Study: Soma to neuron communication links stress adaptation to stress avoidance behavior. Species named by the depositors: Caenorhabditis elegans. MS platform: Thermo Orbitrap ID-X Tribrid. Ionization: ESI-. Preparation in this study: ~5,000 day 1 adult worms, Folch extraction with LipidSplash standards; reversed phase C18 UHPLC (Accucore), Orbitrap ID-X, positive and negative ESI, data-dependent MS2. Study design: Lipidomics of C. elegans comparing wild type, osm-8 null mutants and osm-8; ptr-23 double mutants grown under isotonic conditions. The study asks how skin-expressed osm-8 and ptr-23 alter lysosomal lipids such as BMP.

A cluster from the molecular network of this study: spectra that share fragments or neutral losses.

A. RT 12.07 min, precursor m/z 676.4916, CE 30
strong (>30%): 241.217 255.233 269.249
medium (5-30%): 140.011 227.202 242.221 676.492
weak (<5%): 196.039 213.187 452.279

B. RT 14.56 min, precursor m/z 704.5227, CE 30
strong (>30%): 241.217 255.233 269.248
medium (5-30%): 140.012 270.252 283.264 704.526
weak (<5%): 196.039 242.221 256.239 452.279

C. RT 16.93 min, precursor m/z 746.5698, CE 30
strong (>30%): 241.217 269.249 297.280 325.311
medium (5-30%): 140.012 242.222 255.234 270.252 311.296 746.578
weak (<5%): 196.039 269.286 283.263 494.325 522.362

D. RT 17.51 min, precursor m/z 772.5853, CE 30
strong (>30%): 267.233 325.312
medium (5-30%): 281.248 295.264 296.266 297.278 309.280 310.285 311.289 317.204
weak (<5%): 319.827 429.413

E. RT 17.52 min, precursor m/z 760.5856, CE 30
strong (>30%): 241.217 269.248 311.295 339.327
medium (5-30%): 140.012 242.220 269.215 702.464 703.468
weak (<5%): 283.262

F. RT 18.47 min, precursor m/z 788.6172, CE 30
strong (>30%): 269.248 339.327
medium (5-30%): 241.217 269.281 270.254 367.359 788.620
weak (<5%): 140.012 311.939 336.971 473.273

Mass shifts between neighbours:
B to C: +42.047, +C3H6
A to C: +70.078, +C5H10
C to E: +14.016, +CH2
C to F: +42.047, +C3H6
C to D: +26.015, +C2H2

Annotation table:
C: Fragments are those of a phosphatidylethanolamine. Mass fits PE 36:0, C41H82NO8P, as [M-H]-.
B: Level 3: PE 33:0 | C38H76NO8P | [M-H]-.
A: PE 31:0, C36H72NO8P, [M-H]-; phosphatidylethanolamine by its class-specific fragments. Sum composition; the individual chains are not resolved.
E: Level 3: PE 37:0 | C42H84NO8P | [M-H]-. Only the total of carbons and double bonds is known.
F: Level 3: PE 17:0_22:0 | C44H88NO8P | [M-H]-. The spectrum gives chain length, not branching or attachment site.
D: Ion C43H83NO8P-, likely [M-H]- of C43H84NO8P; structure open. Likely class: Glycerophospholipids.
